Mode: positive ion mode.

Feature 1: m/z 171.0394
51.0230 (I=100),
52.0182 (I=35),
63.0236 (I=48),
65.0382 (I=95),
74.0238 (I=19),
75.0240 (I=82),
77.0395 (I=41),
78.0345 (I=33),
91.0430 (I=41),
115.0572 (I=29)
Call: Formula only (level 4): C6H6N2O4, [M+H]+. RT 59 s.
Annotated peaks: 78.0345 = C5H4N+ (loss of CH3NO4); 74.0238 = C2H4NO2+ (loss of C4H3NO2); 65.0382 = C5H5+ (loss of CH2N2O4); 63.0236 = C5H3+ (loss of CH4N2O4); 52.0182 = C3H2N+ (loss of C3H5NO4); 51.0230 = C4H3+ (loss of C2H4N2O4)

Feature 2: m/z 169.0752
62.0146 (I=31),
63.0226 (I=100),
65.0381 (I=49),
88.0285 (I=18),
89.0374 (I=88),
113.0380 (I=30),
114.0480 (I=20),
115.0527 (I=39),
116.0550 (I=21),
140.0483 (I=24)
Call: The ion is C11H9N2+. (p = 1.00). RT 65 s.
Annotated peaks: 140.0483 = C10H6N+ (loss of CH3N); 115.0527 = C9H7+ (loss of C2H2N2); 113.0380 = C9H5+ (loss of C2H4N2); 89.0374 = C7H5+ (loss of C4H4N2); 65.0381 = C5H5+ (loss of C6H4N2); 63.0226 = C5H3+ (loss of C6H6N2)

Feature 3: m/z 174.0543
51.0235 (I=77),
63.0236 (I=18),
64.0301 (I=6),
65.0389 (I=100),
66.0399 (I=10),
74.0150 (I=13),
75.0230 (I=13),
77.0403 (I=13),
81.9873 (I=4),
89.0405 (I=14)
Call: The ion is C10H8NO2+. (p = 0.97). RT 59 s.
Annotated peaks: 65.0389 = C5H5+ (loss of C5H3NO2); 63.0236 = C5H3+ (loss of C5H5NO2); 51.0235 = C4H3+ (loss of C6H5NO2)

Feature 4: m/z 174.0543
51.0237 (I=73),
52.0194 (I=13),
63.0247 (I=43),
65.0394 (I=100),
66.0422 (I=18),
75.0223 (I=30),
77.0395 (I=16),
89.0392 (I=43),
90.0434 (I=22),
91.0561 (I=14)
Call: The ion is C10H8NO2+. (p = 0.97). RT 59 s.
Annotated peaks: 89.0392 = C7H5+ (loss of C3H3NO2); 77.0395 = C6H5+ (loss of C4H3NO2); 65.0394 = C5H5+ (loss of C5H3NO2); 52.0194 = C3H2N+ (loss of C7H6O2); 51.0237 = C4H3+ (loss of C6H5NO2)

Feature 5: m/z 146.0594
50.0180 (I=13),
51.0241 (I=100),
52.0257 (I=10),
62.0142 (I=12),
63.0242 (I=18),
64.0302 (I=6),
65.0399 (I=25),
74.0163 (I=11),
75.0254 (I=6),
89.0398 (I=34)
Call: The ion is C9H8NO+. (p = 1.00). RT 59 s.
Annotated peaks: 89.0398 = C7H5+ (loss of C2H3NO); 65.0399 = C5H5+ (loss of C4H3NO); 63.0242 = C5H3+ (loss of C4H5NO); 51.0241 = C4H3+ (loss of C5H5NO)

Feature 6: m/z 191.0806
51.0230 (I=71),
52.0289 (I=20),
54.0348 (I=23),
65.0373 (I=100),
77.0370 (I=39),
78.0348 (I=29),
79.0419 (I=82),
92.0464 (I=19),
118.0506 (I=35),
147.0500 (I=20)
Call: C10H11N2O2+; most likely C10H10N2O2 as [M+H]+. No structure assigned. (p = 0.91). RT 33 s.
Annotated peaks: 78.0348 = C5H4N+ (loss of C5H7NO2); 77.0370 = C6H5+ (loss of C4H6N2O2); 65.0373 = C5H5+ (loss of C5H6N2O2); 54.0348 = C3H4N+ (loss of C7H7NO2); 51.0230 = C4H3+ (loss of C6H8N2O2)

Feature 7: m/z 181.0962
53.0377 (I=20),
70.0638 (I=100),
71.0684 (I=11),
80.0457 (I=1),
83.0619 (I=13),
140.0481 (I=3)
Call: The ion is C9H13N2O2+. (p = 0.99). RT 36 s.
Annotated peaks: 70.0638 = C4H8N+ (loss of C5H5NO2); 53.0377 = C4H5+ (loss of C5H8N2O2)

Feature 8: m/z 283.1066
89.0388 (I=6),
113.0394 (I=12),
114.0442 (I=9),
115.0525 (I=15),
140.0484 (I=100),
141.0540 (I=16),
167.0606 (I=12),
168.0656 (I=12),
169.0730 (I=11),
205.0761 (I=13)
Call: C16H15N2O3+; most likely C16H14N2O3 as [M+H]+. No structure assigned. Class: Harmala alkaloids. (p = 0.93). RT 65 s.
Candidates for C16H14N2O3 [M+H]+, with the chance of each: 0.06 COC(=O)CCC(=O)c1nccc2c1[nH]c1ccccc12 (in silico); 0.04 O=C(O)CCCC(=O)c1nccc2c1[nH]c1ccccc12 (in silico); 0.90 something else
Annotated peaks: 205.0761 = C14H9N2+ (loss of C2H6O3); 168.0656 = C8H10NO3+ (loss of C8H5N); 167.0606 = C11H7N2+ (loss of C5H8O3); 140.0484 = C10H6N+ (loss of C6H9NO3); 115.0525 = C9H7+ (loss of C7H8N2O3); 113.0394 = C9H5+ (loss of C7H10N2O3); 89.0388 = C7H5+ (loss of C9H10N2O3)

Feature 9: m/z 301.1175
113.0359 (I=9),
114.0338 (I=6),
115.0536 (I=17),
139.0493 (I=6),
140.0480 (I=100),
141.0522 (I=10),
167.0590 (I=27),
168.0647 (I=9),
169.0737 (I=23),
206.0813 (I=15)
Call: C16H17N2O4+; most likely C16H16N2O4 as [M+H]+. No structure assigned. Class: Harmala alkaloids. (p = 0.97). RT 64 s.
Candidates for C16H16N2O4 [M+H]+, with the chance of each: 0.47 3,4,5-trihydroxy-1-(9H-pyrido[3,4-b]indol-1-yl)pentan-1-one, O=C(CC(O)C(O)CO)c1nccc2c1[nH]c1ccccc12; 0.03 O=C(c1nccc2c1[nH]c1ccccc12)C(O)CC(O)CO (in silico); 0.50 something else
Annotated peaks: 206.0813 = C11H12NO3+ (loss of C5H5NO); 167.0590 = C11H7N2+ (loss of C5H10O4); 140.0480 = C10H6N+ (loss of C6H11NO4); 139.0493 = C6H7N2O2+ (loss of C10H10O2); 115.0536 = C9H7+ (loss of C7H10N2O4)

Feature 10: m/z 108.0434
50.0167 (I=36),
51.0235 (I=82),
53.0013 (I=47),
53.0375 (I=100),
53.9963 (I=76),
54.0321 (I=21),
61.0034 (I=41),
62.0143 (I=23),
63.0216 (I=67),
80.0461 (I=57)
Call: C6H6NO+; most likely C6H5NO as [M+H]+. No structure assigned. (p = 0.92). RT 23 s.
Candidates for C6H5NO [M+H]+, with the chance of each: 0.06 5-methylidenepyridin-2-one, C=C1C=CC(=O)N=C1; 0.05 3-methylidenepyridin-2-one, C=C1C=CC=NC1=O; 0.89 something else
Annotated peaks: 63.0216 = C5H3+ (loss of CH3NO); 54.0321 = C3H4N+ (loss of C3H2O); 53.9963 = C2NO+ (loss of C4H6); 53.0375 = C4H5+ (loss of C2HNO); 53.0013 = C3HO+ (loss of C3H5N); 51.0235 = C4H3+ (loss of C2H3NO)

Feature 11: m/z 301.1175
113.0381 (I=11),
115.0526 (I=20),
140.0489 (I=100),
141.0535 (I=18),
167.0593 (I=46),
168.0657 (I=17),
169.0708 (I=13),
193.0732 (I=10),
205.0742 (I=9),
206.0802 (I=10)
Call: C16H17N2O4+; most likely C16H16N2O4 as [M+H]+. No structure assigned. Class: Harmala alkaloids. (p = 0.97). RT 65 s.
Candidates for C16H16N2O4 [M+H]+, with the chance of each: 0.47 3,4,5-trihydroxy-1-(9H-pyrido[3,4-b]indol-1-yl)pentan-1-one, O=C(CC(O)C(O)CO)c1nccc2c1[nH]c1ccccc12; 0.03 O=C(c1nccc2c1[nH]c1ccccc12)C(O)CC(O)CO (in silico); 0.50 something else
Annotated peaks: 206.0802 = C11H12NO3+ (loss of C5H5NO); 205.0742 = C14H9N2+ (loss of C2H8O4); 168.0657 = C8H10NO3+ (loss of C8H7NO); 167.0593 = C11H7N2+ (loss of C5H10O4); 140.0489 = C10H6N+ (loss of C6H11NO4); 115.0526 = C9H7+ (loss of C7H10N2O4); 113.0381 = C9H5+ (loss of C7H12N2O4)

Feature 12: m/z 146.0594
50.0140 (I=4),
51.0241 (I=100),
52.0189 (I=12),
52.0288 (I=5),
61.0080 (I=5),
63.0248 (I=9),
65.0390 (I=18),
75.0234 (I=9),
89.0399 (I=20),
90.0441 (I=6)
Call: The ion is C9H8NO+. (p = 1.00). RT 60 s.
Annotated peaks: 89.0399 = C7H5+ (loss of C2H3NO); 65.0390 = C5H5+ (loss of C4H3NO); 52.0189 = C3H2N+ (loss of C6H6O); 51.0241 = C4H3+ (loss of C5H5NO)

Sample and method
Sample origin: Antarctic bacteria
Mass spectrometer: Agilent QTOF
Preparation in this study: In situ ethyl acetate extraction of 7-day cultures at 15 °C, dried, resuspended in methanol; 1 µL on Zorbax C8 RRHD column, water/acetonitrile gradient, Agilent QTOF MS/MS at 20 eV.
Sample metadata: treatment: lipopolysaccharide (LPS); medium: YES
Project: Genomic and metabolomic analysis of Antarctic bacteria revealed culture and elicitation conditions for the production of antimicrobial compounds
